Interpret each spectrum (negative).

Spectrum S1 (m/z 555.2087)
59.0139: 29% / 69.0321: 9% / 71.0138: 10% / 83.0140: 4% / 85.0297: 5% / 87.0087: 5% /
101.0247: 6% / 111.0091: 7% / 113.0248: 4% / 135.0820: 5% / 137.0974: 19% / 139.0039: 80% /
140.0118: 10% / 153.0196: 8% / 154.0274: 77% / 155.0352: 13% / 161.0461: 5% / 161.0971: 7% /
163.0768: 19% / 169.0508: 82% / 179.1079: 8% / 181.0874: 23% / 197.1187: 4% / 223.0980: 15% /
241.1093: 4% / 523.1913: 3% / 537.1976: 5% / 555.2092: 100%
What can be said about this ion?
Composition C26H35O13-; not identified further. Estimated probability 1.00. Collision energy 27.5.
Peak formulas, by exact mass: 555.2092 = C26H35O13- precursor; 537.1976 = C26H33O12- loss of H2O; 241.1093 = C12H17O5-; 223.0980 = C12H15O4-; 197.1187 = C11H17O3-; 181.0874 = C10H13O3-; 179.1079 = C11H15O2-; 169.0508 = C8H9O4-; 163.0768 = C10H11O2-; 161.0971 = C11H13O-; 161.0461 = C6H9O5-; 155.0352 = C7H7O4-; 154.0274 = C7H6O4-•; 153.0196 = C7H5O4-; 140.0118 = C6H4O4-•; 137.0974 = C9H13O-; 135.0820 = C9H11O-; 113.0248 = C5H5O3-; 111.0091 = C5H3O3-; 101.0247 = C4H5O3-; 87.0087 = C3H3O3-; 85.0297 = C4H5O2-; 83.0140 = C4H3O2-; 71.0138 = C3H3O2-; 59.0139 = C2H3O2-

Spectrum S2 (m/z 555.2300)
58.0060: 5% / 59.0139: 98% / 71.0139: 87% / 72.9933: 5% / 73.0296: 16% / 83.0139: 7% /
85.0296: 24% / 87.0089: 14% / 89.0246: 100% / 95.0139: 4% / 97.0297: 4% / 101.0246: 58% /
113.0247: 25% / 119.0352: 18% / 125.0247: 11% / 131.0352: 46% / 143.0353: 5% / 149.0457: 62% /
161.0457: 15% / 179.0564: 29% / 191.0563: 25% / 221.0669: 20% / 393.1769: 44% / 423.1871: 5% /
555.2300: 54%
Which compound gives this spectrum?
Likely formula C23H40O15 ([M-H]-, ion C23H39O15-). Estimated probability 0.99. Collision energy 27.5.
Peak formulas, by exact mass: 555.2300 = C23H39O15- precursor; 423.1871 = C18H31O11-; 393.1769 = C17H29O10-; 221.0669 = C8H13O7-; 191.0563 = C7H11O6-; 179.0564 = C6H11O6-; 161.0457 = C6H9O5-; 149.0457 = C5H9O5-; 143.0353 = C6H7O4-; 131.0352 = C5H7O4-; 125.0247 = C6H5O3-; 119.0352 = C4H7O4-; 113.0247 = C5H5O3-; 101.0246 = C4H5O3-; 97.0297 = C5H5O2-; 95.0139 = C5H3O2-; 89.0246 = C3H5O3-; 87.0089 = C3H3O3-; 85.0296 = C4H5O2-; 83.0139 = C4H3O2-; 73.0296 = C3H5O2-; 72.9933 = C2HO3-; 71.0139 = C3H3O2-; 59.0139 = C2H3O2-
Possible structures for C23H40O15 [M-H]- (probability): CCC=CCCOC1OC(COC2OCC(O)C(O)C2O)C(O)C(O)C1OC1OC(CO)C(O)C(O)C1O (0.24); something else (0.76)

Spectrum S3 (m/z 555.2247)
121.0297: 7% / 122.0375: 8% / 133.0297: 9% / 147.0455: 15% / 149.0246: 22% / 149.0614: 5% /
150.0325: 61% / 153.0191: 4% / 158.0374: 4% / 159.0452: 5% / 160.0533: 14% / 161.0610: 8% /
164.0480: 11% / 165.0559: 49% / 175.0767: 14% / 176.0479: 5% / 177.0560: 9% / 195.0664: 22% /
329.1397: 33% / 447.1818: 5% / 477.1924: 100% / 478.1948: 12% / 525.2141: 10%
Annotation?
Likely formula C30H36O10 ([M-H]-, ion C30H35O10-). Estimated probability 0.97. Collision energy 27.5.
Peak formulas, by exact mass: 525.2141 = C29H33O9- loss of CH2O; 477.1924 = C28H29O7- loss of C2H6O3; 447.1818 = C27H27O6-; 329.1397 = C19H21O5-; 195.0664 = C10H11O4-; 177.0560 = C10H9O3-; 175.0767 = C11H11O2-; 165.0559 = C9H9O3-; 164.0480 = C9H8O3-•; 161.0610 = C10H9O2-; 160.0533 = C10H8O2-•; 159.0452 = C10H7O2-; 153.0191 = C7H5O4-; 150.0325 = C8H6O3-•; 149.0614 = C9H9O2-; 149.0246 = C8H5O3-; 147.0455 = C9H7O2-; 133.0297 = C8H5O2-; 121.0297 = C7H5O2-
Possible structures for C30H36O10 [M-H]- (probability): COc1cc(C(O)C(CO)Oc2ccc(CC3COC(c4ccc(O)c(OC)c4)C3CO)cc2OC)ccc1O (0.09); COc1cc(CC2COC(c3ccc(OC(CO)C(O)c4ccc(O)c(OC)c4)c(OC)c3)C2CO)ccc1O (0.07); something else (0.84)

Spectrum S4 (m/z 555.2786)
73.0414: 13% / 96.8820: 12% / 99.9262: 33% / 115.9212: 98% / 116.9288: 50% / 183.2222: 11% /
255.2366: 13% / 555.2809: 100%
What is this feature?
Unassigned. Collision energy 27.5.

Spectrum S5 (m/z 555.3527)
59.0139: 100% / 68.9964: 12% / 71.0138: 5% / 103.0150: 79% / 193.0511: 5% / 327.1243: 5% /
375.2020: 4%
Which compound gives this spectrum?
No annotation. Collision energy 27.5.

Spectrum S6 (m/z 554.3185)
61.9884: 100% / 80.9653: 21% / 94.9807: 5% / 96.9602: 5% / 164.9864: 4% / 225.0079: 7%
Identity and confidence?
Not annotated. Collision energy 27.5.

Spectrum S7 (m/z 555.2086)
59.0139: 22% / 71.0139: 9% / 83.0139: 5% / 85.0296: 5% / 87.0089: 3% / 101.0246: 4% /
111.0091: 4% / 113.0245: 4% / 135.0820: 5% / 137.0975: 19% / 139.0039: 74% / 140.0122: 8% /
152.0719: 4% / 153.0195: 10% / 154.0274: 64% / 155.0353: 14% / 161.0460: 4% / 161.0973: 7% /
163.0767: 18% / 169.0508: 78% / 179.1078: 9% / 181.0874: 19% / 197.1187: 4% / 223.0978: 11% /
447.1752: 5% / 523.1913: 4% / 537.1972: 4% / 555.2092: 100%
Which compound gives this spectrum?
Composition C26H35O13-; not identified further. Estimated probability 1.00. Collision energy 27.5.
Peak formulas, by exact mass: 555.2092 = C26H35O13- precursor; 223.0978 = C12H15O4-; 197.1187 = C11H17O3-; 181.0874 = C10H13O3-; 179.1078 = C11H15O2-; 169.0508 = C8H9O4-; 163.0767 = C10H11O2-; 161.0973 = C11H13O-; 161.0460 = C6H9O5-; 155.0353 = C7H7O4-; 154.0274 = C7H6O4-•; 153.0195 = C7H5O4-; 140.0122 = C6H4O4-•; 137.0975 = C9H13O-; 135.0820 = C9H11O-; 113.0245 = C5H5O3-; 111.0091 = C5H3O3-; 101.0246 = C4H5O3-; 87.0089 = C3H3O3-; 85.0296 = C4H5O2-; 83.0139 = C4H3O2-; 71.0139 = C3H3O2-; 59.0139 = C2H3O2-

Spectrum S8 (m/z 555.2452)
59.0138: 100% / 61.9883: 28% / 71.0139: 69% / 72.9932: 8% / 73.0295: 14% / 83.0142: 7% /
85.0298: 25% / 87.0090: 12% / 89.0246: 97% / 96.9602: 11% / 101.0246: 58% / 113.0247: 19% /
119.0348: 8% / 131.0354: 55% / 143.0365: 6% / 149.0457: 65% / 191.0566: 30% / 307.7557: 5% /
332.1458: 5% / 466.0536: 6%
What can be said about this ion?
Composition C27H39O12-; not identified further. Estimated probability 0.99. Collision energy 27.5.
Peak formulas, by exact mass: 191.0566 = C7H11O6-; 149.0457 = C5H9O5-; 131.0354 = C5H7O4-; 119.0348 = C4H7O4-; 113.0247 = C5H5O3-; 101.0246 = C4H5O3-; 89.0246 = C3H5O3-; 87.0090 = C3H3O3-; 85.0298 = C4H5O2-; 83.0142 = C4H3O2-; 73.0295 = C3H5O2-; 72.9932 = C2HO3-; 71.0139 = C3H3O2-; 59.0138 = C2H3O2-

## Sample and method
Organism listed for the study: Platycodon grandiflorus
Mass spectrometer: Q Exactive
Project: Reference metabolome of Platycodon grandiflorus, several tissues, redundant spectra removed
